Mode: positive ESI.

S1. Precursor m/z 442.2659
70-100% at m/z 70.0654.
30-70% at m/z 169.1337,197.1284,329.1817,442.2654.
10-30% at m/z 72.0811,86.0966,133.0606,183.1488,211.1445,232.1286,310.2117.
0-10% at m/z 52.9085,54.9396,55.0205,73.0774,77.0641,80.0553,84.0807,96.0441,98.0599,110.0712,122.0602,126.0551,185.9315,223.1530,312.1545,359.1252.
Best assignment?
C20H36N5O6+; most likely C20H35N5O6 as [M+H]+. No structure assigned. Class: Polypeptides. RT 1.0 min.
Peaks:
70.0654 C4H8N+
72.0811 C4H10N+
86.0966 C5H12N+
98.0599 C5H8NO+
126.0551 C6H8NO2+
133.0606 C4H9N2O3+
169.1337 C9H17N2O+
183.1488 C10H19N2O+
197.1284 C10H17N2O2+
211.1445 C11H19N2O2+
232.1286 C9H18N3O4+
310.2117 C16H28N3O3+
329.1817 C14H25N4O5+
442.2654 precursor
Candidates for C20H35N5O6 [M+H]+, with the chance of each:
CCC(C)C(N)C(=O)N1CCCC1C(=O)NC(C(=O)NC(CC(N)=O)C(=O)O)C(C)C (in silico) (6%)
CC(C)CC(N)C(=O)N1CCCC1C(=O)NC(C(=O)NC(CC(N)=O)C(=O)O)C(C)C (in silico) (6%)
something else (88%)

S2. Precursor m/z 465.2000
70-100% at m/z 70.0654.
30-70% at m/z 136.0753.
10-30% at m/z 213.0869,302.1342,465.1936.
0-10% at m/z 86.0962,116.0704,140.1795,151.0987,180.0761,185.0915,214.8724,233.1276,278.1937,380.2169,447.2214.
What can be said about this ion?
C21H29N4O8+; most likely C21H28N4O8 as [M+H]+. No structure assigned. Class: Polypeptides. RT 1.0 min.
Peaks:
70.0654 C4H8N+
86.0962 C5H12N+
116.0704 C5H10NO2+
136.0753 C8H10NO+
180.0761 C8H10N3O2+
185.0915 C8H13N2O3+
213.0869 C9H13N2O4+
233.1276 C13H17N2O2+
302.1342 C12H20N3O6+
465.1936 precursor
Candidates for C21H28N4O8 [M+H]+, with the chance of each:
CC(NC(=O)C(CC(=O)O)NC(=O)C1CCCN1C(=O)C(N)Cc1ccc(O)cc1)C(=O)O (in silico) (19%)
something else (81%)

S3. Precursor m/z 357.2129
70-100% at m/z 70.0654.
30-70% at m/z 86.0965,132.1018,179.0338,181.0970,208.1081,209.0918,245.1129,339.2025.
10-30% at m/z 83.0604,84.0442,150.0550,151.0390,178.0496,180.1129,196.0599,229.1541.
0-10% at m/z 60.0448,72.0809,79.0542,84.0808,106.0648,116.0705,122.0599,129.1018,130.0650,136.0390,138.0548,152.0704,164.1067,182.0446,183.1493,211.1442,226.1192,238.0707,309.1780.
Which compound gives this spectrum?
C16H29N4O5+; most likely C16H28N4O5 as [M+H]+. No structure assigned. RT 1.0 min.
Peaks:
70.0654 C4H8N+
83.0604 C4H7N2+
84.0442 C4H6NO+
86.0965 C5H12N+
122.0599 C7H8NO+
129.1018 C6H13N2O+
132.1018 C6H14NO2+
150.0550 C8H8NO2+
151.0390 C8H7O3+
178.0496 C9H8NO3+
179.0338 C9H7O4+
180.1129 C9H14N3O+
181.0970 C9H13N2O2+
182.0446 C8H8NO4+
183.1493 C10H19N2O+
196.0599 C9H10NO4+
208.1081 C10H14N3O2+
209.0918 C10H13N2O3+
226.1192 C10H16N3O3+
229.1541 C11H21N2O3+
245.1129 C10H17N2O5+
339.2025 C16H27N4O4+ (loss of H2O)

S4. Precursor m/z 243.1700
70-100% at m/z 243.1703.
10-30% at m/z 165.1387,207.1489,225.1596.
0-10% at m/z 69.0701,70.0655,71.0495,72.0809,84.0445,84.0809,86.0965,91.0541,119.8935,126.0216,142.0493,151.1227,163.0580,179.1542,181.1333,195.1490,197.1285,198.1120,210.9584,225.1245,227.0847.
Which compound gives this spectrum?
Ion formula C12H23N2O3+; adduct and structure open. RT 1.1 min.
Peaks:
70.0655 C4H8N+
72.0809 C4H10N+
84.0445 C4H6NO+
84.0809 C5H10N+
86.0965 C5H12N+
91.0541 C7H7+
142.0493 C6H8NO3+
151.1227 C9H15N2+ (loss of C3H8O3)
165.1387 C10H17N2+ (loss of C2H6O3)
179.1542 C11H19N2+ (loss of CH2O2 + H2O)
181.1333 C10H17N2O+ (loss of C2H6O2)
195.1490 C11H19N2O+ (loss of CH4O2)
197.1285 C10H17N2O2+ (loss of C2H6O)
198.1120 C10H16NO3+ (loss of C2H7N)
207.1489 C12H19N2O+ (loss of 2 H2O)
225.1596 C12H21N2O2+ (loss of H2O)
243.1703 precursor

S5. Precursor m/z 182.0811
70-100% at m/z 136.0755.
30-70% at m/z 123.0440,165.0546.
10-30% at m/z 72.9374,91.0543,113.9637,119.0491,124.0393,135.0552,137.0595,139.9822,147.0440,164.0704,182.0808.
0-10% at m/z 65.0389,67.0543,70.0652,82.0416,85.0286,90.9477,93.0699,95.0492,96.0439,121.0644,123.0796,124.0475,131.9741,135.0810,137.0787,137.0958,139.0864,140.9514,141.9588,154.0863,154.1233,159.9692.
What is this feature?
Ion formula C9H12NO3+; adduct and structure open. RT 1.1 min.
Peaks:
85.0286 C4H5O2+ (loss of C5H7NO)
91.0543 C7H7+ (loss of C2H5NO3)
93.0699 C7H9+ (loss of C2H3NO3)
95.0492 C6H7O+ (loss of C3H5NO2)
96.0439 C5H6NO+ (loss of C4H6O2)
119.0491 C8H7O+ (loss of CH5NO2)
123.0440 C7H7O2+ (loss of C2H5NO)
124.0393 C6H6NO2+ (loss of C3H6O)
136.0755 C8H10NO+ (loss of CH2O2)
137.0595 C8H9O2+ (loss of CH3NO)
147.0440 C9H7O2+ (loss of H2O + NH3)
164.0704 C9H10NO2+ (loss of H2O)
165.0546 C9H9O3+ (loss of NH3)
182.0808 precursor

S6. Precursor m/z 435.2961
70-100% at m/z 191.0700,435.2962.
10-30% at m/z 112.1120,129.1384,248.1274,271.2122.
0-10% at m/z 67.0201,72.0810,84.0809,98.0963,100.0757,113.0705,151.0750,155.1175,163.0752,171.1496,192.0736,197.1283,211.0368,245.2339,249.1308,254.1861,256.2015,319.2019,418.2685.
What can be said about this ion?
Formula only (level 4): C23H38N4O4, [M+H]+. RT 1.2 min.
Peaks:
84.0809 C5H10N+
100.0757 C5H10NO+
112.1120 C7H14N+
129.1384 C7H17N2+
171.1496 C9H19N2O+
191.0700 C11H11O3+
197.1283 C10H17N2O2+
248.1274 C14H18NO3+
254.1861 C13H24N3O2+
256.2015 C13H26N3O2+
271.2122 C13H27N4O2+
435.2962 precursor

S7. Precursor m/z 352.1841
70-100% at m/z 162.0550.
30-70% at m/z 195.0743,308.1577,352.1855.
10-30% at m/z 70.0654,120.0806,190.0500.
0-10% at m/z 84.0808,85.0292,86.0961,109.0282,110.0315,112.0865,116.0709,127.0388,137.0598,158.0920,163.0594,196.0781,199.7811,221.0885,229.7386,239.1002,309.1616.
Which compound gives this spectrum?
C15H27N3NaO5+; most likely C15H27N3O5 as [M+Na]+. No structure assigned. RT 1.2 min.
Peaks:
70.0654 C4H8N+
109.0282 C6H5O2+
120.0806 C8H10N+
162.0550 C9H8NO2+
190.0500 C10H8NO3+
195.0743 C7H12N2NaO3+
239.1002 C9H16N2NaO4+
308.1577 C13H23N3NaO4+ (loss of C2H4O)
352.1855 precursor

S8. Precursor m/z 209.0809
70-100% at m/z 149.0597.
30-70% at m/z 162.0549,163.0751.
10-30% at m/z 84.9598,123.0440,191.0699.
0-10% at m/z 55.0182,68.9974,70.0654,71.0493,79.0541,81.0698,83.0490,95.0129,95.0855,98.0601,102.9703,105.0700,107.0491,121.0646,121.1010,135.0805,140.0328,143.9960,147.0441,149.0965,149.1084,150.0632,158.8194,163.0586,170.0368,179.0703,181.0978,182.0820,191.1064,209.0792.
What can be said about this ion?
Ion formula C11H13O4+; adduct and structure open. RT 1.2 min.
Peaks:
121.0646 C8H9O+ (loss of C3H4O3)
123.0440 C7H7O2+ (loss of C4H6O2)
135.0805 C9H11O+ (loss of C2H2O3)
149.0597 C9H9O2+ (loss of C2H4O2)
163.0751 C10H11O2+ (loss of CH2O2)
191.0699 C11H11O3+ (loss of H2O)
209.0792 precursor
Candidates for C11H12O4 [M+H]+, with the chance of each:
5-(3,4-Dihydroxybenzyl)-4,5-dihydrofuran-2(3H)-one, O=C1CCC(Cc2ccc(O)c(O)c2)O1 (24%)
5-(3',5'-dihydroxyphenyl)-gamma-valerolactone, O=C1CCC(Cc2cc(O)cc(O)c2)O1 (8%)
something else (68%)

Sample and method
Source: Homo sapiens
Mass spectrometer: Q Exactive
Preparation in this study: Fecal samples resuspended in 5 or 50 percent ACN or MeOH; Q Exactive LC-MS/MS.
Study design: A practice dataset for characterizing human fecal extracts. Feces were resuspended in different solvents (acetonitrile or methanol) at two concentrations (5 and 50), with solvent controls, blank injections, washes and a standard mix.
Material: feces
Extract: 5% acetonitrile
Project: Fecal characterization test dataset
Keywords: feces
Repository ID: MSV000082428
